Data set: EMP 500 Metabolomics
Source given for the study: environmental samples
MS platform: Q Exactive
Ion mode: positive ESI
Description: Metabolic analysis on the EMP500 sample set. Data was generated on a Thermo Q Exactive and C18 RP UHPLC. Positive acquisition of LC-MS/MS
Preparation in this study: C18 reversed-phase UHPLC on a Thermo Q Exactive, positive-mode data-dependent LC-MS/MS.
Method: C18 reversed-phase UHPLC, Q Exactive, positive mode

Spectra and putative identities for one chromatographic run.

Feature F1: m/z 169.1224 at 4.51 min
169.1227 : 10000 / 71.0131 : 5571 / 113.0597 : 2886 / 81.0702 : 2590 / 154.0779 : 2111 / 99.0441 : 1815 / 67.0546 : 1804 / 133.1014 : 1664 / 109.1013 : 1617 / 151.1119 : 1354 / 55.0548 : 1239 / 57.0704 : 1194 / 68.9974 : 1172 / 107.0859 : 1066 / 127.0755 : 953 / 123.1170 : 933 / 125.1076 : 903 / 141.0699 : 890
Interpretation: Ion formula C10H17O2+; adduct and structure open. (p = 1.00).
Peak assignments: 169.1227 = precursor; 151.1119 = C10H15O+ (loss of H2O); 133.1014 = C10H13+ (loss of 2 H2O); 127.0755 = C7H11O2+ (loss of C3H6); 123.1170 = C9H15+ (loss of CH2O2); 113.0597 = C6H9O2+ (loss of C4H8); 109.1013 = C8H13+ (loss of C2H4O2); 107.0859 = C8H11+ (loss of C2H6O2); 99.0441 = C5H7O2+ (loss of C5H10); 81.0702 = C6H9+ (loss of C4H8O2); 71.0131 = C3H3O2+ (loss of C7H14); 68.9974 = C3HO2+ (loss of C7H16); 67.0546 = C5H7+ (loss of C5H10O2); 57.0704 = C4H9+ (loss of C6H8O2); 55.0548 = C4H7+ (loss of C6H10O2)

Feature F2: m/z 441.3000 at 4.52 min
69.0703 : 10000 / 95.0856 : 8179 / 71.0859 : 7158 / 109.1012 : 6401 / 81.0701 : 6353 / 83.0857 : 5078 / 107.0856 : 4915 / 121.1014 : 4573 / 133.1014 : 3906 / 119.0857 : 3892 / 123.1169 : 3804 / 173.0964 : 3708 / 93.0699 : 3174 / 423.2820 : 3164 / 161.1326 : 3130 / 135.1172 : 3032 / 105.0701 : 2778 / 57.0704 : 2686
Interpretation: Ion formula C28H41O4+; adduct and structure open. (p = 0.94).
Peak assignments: 173.0964 = C12H13O+; 161.1326 = C12H17+; 135.1172 = C10H15+; 133.1014 = C10H13+; 123.1169 = C9H15+; 119.0857 = C9H11+; 109.1012 = C8H13+; 107.0856 = C8H11+; 105.0701 = C8H9+; 95.0856 = C7H11+; 93.0699 = C7H9+; 83.0857 = C6H11+; 81.0701 = C6H9+; 71.0859 = C5H11+; 69.0703 = C5H9+; 57.0704 = C4H9+

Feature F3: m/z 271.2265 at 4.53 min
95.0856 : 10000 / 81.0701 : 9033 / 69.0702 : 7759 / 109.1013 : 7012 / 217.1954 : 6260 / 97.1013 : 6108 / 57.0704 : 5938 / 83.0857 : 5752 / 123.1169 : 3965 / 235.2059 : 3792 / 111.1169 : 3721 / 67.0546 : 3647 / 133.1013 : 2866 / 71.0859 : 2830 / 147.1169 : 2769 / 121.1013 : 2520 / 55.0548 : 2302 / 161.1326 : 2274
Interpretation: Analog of Neodihydroprotolichesterinic acid (CC1C(=O)OC(CCCCCCCCCC(C)(C)C)C1C(=O)O); mass difference -56.0262, -C3H4O. Formula C16H30O3, [M+H]+. The link is tentative.
Peak assignments: 235.2059 = C16H27O+ (loss of 2 H2O); 217.1954 = C16H25+ (loss of 3 H2O); 147.1169 = C11H15+ (loss of C5H16O3); 133.1013 = C10H13+ (loss of C6H18O3); 123.1169 = C9H15+ (loss of C7H16O3); 111.1169 = C8H15+ (loss of C8H16O3); 109.1013 = C8H13+ (loss of C8H18O3); 97.1013 = C7H13+ (loss of C9H18O3); 95.0856 = C7H11+ (loss of C9H20O3); 83.0857 = C6H11+ (loss of C10H20O3); 81.0701 = C6H9+ (loss of C10H22O3); 71.0859 = C5H11+; 69.0702 = C5H9+; 67.0546 = C5H7+; 57.0704 = C4H9+; 55.0548 = C4H7+

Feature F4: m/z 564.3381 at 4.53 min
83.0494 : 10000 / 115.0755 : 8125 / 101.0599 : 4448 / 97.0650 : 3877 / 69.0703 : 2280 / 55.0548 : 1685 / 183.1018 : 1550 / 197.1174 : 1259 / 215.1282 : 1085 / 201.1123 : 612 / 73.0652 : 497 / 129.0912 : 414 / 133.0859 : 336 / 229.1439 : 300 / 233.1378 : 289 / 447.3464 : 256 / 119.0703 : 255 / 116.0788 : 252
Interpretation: Likely formula C27H46O11 ([M+NH4]+, ion C27H50NO11+). Class: Carboxylic acids and derivatives. (p = 0.97).
Peak assignments: 215.1282 = C11H19O4+; 201.1123 = C10H17O4+; 197.1174 = C11H17O3+; 183.1018 = C10H15O3+; 129.0912 = C7H13O2+; 115.0755 = C6H11O2+; 101.0599 = C5H9O2+; 97.0650 = C6H9O+; 83.0494 = C5H7O+; 73.0652 = C4H9O+; 69.0703 = C5H9+; 55.0548 = C4H7+

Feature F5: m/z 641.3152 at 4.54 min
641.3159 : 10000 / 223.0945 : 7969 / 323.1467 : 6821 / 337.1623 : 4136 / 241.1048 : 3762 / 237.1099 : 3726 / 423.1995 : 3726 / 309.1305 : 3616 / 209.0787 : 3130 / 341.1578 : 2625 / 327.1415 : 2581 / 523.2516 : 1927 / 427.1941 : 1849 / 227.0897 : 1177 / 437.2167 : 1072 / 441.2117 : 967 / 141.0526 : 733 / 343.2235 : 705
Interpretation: Likely formula C30H50O13 ([M+Na]+, ion C30H50NaO13+). Class: Carboxylic acids and derivatives. (p = 0.95).
Peak assignments: 641.3159 = precursor; 343.2235 = C20H32NaO3+; 337.1623 = C16H26NaO6+; 327.1415 = C14H24NaO7+; 323.1467 = C15H24NaO6+; 309.1305 = C14H22NaO6+; 241.1048 = C10H18NaO5+; 237.1099 = C11H18NaO4+; 227.0897 = C9H16NaO5+; 223.0945 = C10H16NaO4+; 209.0787 = C9H14NaO4+; 141.0526 = C5H10NaO3+

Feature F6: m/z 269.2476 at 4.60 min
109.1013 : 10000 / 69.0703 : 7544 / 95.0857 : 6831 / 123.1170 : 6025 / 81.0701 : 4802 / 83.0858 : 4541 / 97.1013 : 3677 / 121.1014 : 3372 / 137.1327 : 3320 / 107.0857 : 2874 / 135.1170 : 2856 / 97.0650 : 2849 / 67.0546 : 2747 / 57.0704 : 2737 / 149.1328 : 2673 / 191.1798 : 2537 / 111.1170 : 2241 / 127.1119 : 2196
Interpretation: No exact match. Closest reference: FA 18:1 ([M+H]+ 283.2632), shifted by -14.0157 (-CH2). Ion C17H33O2+, neutral C17H32O2. Likely change: one CH2 fewer (demethylated form or lower homolog).
Peak assignments: 191.1798 = C14H23+ (loss of C3H10O2); 137.1327 = C10H17+ (loss of C7H16O2); 135.1170 = C10H15+ (loss of C7H18O2); 127.1119 = C8H15O+ (loss of C9H18O); 123.1170 = C9H15+ (loss of C8H18O2); 111.1170 = C8H15+ (loss of C9H18O2); 109.1013 = C8H13+ (loss of C9H20O2); 107.0857 = C8H11+ (loss of C9H22O2); 97.1013 = C7H13+ (loss of C10H20O2); 97.0650 = C6H9O+ (loss of C11H24O); 95.0857 = C7H11+ (loss of C10H22O2); 83.0858 = C6H11+ (loss of C11H22O2); 81.0701 = C6H9+ (loss of C11H24O2); 69.0703 = C5H9+; 67.0546 = C5H7+; 57.0704 = C4H9+

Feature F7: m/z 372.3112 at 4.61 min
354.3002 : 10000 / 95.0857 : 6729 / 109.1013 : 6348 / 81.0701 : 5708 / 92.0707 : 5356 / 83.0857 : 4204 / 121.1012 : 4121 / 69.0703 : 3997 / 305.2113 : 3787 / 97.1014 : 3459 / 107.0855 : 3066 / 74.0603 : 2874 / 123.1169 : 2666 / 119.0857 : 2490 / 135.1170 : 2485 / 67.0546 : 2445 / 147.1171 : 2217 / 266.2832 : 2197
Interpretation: Ion formula C21H42NO4+; adduct and structure open. (p = 0.97).
Peak assignments: 354.3002 = C21H40NO3+ (loss of H2O); 266.2832 = C18H36N+ (loss of C3H6O4); 147.1171 = C11H15+; 135.1170 = C10H15+; 123.1169 = C9H15+; 119.0857 = C9H11+; 109.1013 = C8H13+; 107.0855 = C8H11+; 97.1014 = C7H13+; 95.0857 = C7H11+; 92.0707 = C3H10NO2+; 83.0857 = C6H11+; 81.0701 = C6H9+; 74.0603 = C3H8NO+; 69.0703 = C5H9+; 67.0546 = C5H7+

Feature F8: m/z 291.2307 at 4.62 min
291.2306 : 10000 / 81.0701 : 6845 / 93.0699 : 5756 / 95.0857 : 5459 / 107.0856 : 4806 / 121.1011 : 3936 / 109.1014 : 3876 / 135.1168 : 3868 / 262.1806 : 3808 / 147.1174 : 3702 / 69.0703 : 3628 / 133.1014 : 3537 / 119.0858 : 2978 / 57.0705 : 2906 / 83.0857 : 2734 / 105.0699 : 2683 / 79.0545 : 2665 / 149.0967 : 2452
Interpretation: Ion formula C17H32NaO2+; adduct and structure open. This ion alone may not settle the call. (p = 0.93).
Peak assignments: 291.2306 = precursor; 147.1174 = C11H15+ (loss of C6H17NaO2); 135.1168 = C10H15+ (loss of C7H17NaO2); 133.1014 = C10H13+ (loss of C7H19NaO2); 119.0858 = C9H11+ (loss of C8H21NaO2); 109.1014 = C8H13+ (loss of C9H19NaO2); 107.0856 = C8H11+ (loss of C9H21NaO2); 105.0699 = C8H9+ (loss of C9H23NaO2); 95.0857 = C7H11+ (loss of C10H21NaO2); 93.0699 = C7H9+ (loss of C10H23NaO2); 83.0857 = C6H11+; 81.0701 = C6H9+; 79.0545 = C6H7+; 69.0703 = C5H9+; 57.0705 = C4H9+

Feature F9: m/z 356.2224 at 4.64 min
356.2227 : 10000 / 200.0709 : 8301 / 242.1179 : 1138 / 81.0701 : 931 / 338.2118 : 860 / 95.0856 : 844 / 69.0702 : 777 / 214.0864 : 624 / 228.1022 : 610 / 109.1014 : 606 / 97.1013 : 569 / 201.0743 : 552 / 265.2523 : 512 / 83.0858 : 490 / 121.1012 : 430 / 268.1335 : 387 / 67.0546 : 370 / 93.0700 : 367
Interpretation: Ion formula C22H30NO3+; adduct and structure open. Class: Pyridines and derivatives. (p = 1.00).
Peak assignments: 356.2227 = precursor; 338.2118 = C22H28NO2+ (loss of H2O); 268.1335 = C17H18NO2+ (loss of C5H12O); 242.1179 = C15H16NO2+ (loss of C7H14O); 228.1022 = C14H14NO2+ (loss of C8H16O); 214.0864 = C13H12NO2+ (loss of C9H18O); 200.0709 = C12H10NO2+ (loss of C10H20O); 109.1014 = C8H13+; 97.1013 = C7H13+; 95.0856 = C7H11+; 93.0700 = C7H9+; 83.0858 = C6H11+; 81.0701 = C6H9+; 69.0702 = C5H9+; 67.0546 = C5H7+

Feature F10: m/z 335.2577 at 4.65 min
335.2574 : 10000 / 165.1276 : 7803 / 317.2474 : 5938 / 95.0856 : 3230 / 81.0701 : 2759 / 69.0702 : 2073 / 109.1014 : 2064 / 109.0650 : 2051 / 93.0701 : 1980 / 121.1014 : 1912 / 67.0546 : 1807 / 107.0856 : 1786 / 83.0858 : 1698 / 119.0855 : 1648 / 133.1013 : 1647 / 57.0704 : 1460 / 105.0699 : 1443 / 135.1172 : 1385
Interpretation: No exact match. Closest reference: FA 18:4 ([M+H]+ 277.2162), shifted by +58.0419 (+C3H6O). Ion C21H35O3+, neutral C21H34O3. Treat the relationship as a lead only.
Peak assignments: 335.2574 = precursor; 317.2474 = C21H33O2+ (loss of H2O); 165.1276 = C11H17O+ (loss of C10H18O2); 135.1172 = C10H15+; 133.1013 = C10H13+; 119.0855 = C9H11+; 109.1014 = C8H13+; 109.0650 = C7H9O+; 107.0856 = C8H11+; 105.0699 = C8H9+; 95.0856 = C7H11+; 93.0701 = C7H9+; 83.0858 = C6H11+; 81.0701 = C6H9+; 69.0702 = C5H9+; 67.0546 = C5H7+; 57.0704 = C4H9+

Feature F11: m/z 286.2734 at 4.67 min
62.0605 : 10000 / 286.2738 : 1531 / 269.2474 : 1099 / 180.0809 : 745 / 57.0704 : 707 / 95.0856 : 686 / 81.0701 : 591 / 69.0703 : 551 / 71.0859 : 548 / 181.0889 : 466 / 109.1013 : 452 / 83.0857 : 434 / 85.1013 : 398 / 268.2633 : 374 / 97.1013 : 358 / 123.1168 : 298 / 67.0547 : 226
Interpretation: [M+H]+, C17H35NO2, CCCCCCCCCCCCCCC(=O)NCCO, Pentadecanoyl Ethanolamide [level 2] Branching and double-bond position are not determined by this spectrum.
Peak assignments: 286.2738 = precursor; 269.2474 = C17H33O2+ (loss of NH3); 268.2633 = C17H34NO+ (loss of H2O); 109.1013 = C8H13+ (loss of C9H23NO2); 95.0856 = C7H11+ (loss of C10H25NO2); 85.1013 = C6H13+; 83.0857 = C6H11+; 81.0701 = C6H9+; 71.0859 = C5H11+; 69.0703 = C5H9+; 67.0547 = C5H7+; 62.0605 = C2H8NO+; 57.0704 = C4H9+

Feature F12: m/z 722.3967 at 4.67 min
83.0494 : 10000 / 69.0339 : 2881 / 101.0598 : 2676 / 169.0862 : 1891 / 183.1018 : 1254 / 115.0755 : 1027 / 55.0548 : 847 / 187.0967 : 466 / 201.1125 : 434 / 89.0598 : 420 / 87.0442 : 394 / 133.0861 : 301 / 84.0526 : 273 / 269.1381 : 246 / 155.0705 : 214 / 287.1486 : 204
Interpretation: Likely formula C34H56O15 ([M+NH4]+, ion C34H60NO15+). Class: Carboxylic acids and derivatives. (p = 0.93).
Peak assignments: 201.1125 = C10H17O4+; 187.0967 = C9H15O4+; 183.1018 = C10H15O3+; 169.0862 = C9H13O3+; 115.0755 = C6H11O2+; 101.0598 = C5H9O2+; 89.0598 = C4H9O2+; 83.0494 = C5H7O+; 69.0339 = C4H5O+; 55.0548 = C4H7+
